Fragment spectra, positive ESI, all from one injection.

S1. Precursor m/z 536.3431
strong (>30%): 237.1489 [C14H21O3+]
medium (5-30%): 87.0443 [C4H7O2+] 89.0599 [C4H9O2+] 133.0860 133.1013 149.0964 151.1120 [C10H15O+] 175.1120 [C12H15O+] 193.1226 [C12H17O2+] 281.1755 [C16H25O4+]
Best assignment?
C26H50NO10+; most likely C26H46O10 as [M+NH4]+. No structure assigned. RT 7.8 min.
Possible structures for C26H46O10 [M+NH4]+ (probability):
  CCC=CCC1C(=O)CCC1CC(=O)OCCOCCOCCOCCOCCOCCOCCO (in silico): 16%
  other: 84%

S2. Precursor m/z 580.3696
strong (>30%): 89.0599 [C4H9O2+] 237.1489 [C14H21O3+]
medium (5-30%): 87.0443 [C4H7O2+] 133.0861 133.1015 149.0964 151.1120 [C10H15O+] 175.1120 [C12H15O+] 193.1226 [C12H17O2+] 281.1752 [C16H25O4+]
What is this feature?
C28H54NO11+; most likely C28H50O11 as [M+NH4]+. No structure assigned. RT 7.8 min.
Possible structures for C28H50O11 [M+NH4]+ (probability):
  CCC=CCC1C(=O)CCC1CC(=O)OCCOCCOCCOCCOCCOCCOCCOCCO (in silico): 10%
  other: 90%

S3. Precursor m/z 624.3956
strong (>30%): 89.0599 [C4H9O2+] 237.1488 [C14H21O3+]
medium (5-30%): 87.0443 [C4H7O2+] 133.0862 133.1013 149.0964 151.1120 [C10H15O+] 175.1121 [C12H15O+] 193.1228 [C12H17O2+] 281.1758 [C16H25O4+]
Which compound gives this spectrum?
C30H58NO12+; most likely C30H54O12 as [M+NH4]+. No structure assigned. RT 7.9 min.

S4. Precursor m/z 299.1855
strong (>30%): 151.1120 [C10H15O+ loss of C6H12O4] 155.1069 [C9H15O2+ loss of C7H12O3] 193.1226 [C12H17O2+ loss of C4H10O3] 237.1487 [C14H21O3+ loss of C2H6O2]
medium (5-30%): 93.0701 [C7H9+] 97.0650 [C6H9O+] 113.0962 [C7H13O+ loss of C9H14O4] 133.1013 147.1170 [C11H15+ loss of C5H12O5] 175.1121
What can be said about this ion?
Composition C16H27O5+; not identified further. RT 7.9 min.

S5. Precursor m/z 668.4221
strong (>30%): 89.0599 [C4H9O2+] 133.0862 237.1489 [C14H21O3+]
medium (5-30%): 87.0443 [C4H7O2+] 133.1012 149.0963 151.1120 [C10H15O+] 175.1119 [C12H15O+] 177.1124 [C8H17O4+] 281.1753 [C16H25O4+]
What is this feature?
C32H62NO13+; most likely C32H58O13 as [M+NH4]+. No structure assigned. RT 7.9 min.

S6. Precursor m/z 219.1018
strong (>30%): 131.0857 159.0807 [C11H11O+ loss of C2H4O2] 191.1068 [C12H15O2+ loss of CO]
medium (5-30%): 91.0543 [C7H7+ loss of C6H8O3] 105.0700 [C8H9+ loss of C5H6O3] 117.0700 [C9H9+ loss of C4H6O3] 145.0650 [C10H9O+ loss of C3H6O2] 177.0912 [C11H13O2+ loss of C2H2O] 187.0755 [C12H11O2+ loss of CH4O] 219.1006 [C13H15O3+ precursor]
What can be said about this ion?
Composition C13H15O3+; not identified further. RT 7.9 min.

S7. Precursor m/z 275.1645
strong (>30%): 95.0492 [C6H7O+ loss of C11H16O2] 193.1225 [C12H17O2+ loss of C5H6O] 257.1538 [C17H21O2+ loss of H2O] 275.1647 [C17H23O3+ precursor]
medium (5-30%): 147.1170 [C11H15+ loss of C6H8O3] 173.0964 [C12H13O+ loss of C5H10O2] 175.1119 [C12H15O+ loss of C5H8O2] 177.1276 [C12H17O+ loss of C5H6O2] 201.0911 [C13H13O2+ loss of C4H10O] 215.1434 [C15H19O+ loss of C2H4O2]
Annotation?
Composition C17H23O3+; not identified further. RT 7.9 min.

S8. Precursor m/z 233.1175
strong (>30%): 95.0493 [C6H7O+ loss of C8H10O2] 159.0808 [C11H11O+ loss of C3H6O2] 205.0806 233.1172 [C14H17O3+ precursor]
medium (5-30%): 107.0856 [C8H11+ loss of C6H6O3] 113.0598 [C6H9O2+ loss of C8H8O] 149.0600 [C9H9O2+ loss of C5H8O] 149.0963 173.0964 [C12H13O+ loss of C2H4O2] 205.1213
Identity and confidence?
Composition C14H17O3+; not identified further. RT 7.9 min.

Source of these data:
Source given for the study: Ocean Environmental Samples
Mass spectrometer: Q Exactive
Method: Q Exactive
Setting: ocean, CCE P2107 cruise
Title: 220420 CCEP2107JA EnvMetabOrbi
Repository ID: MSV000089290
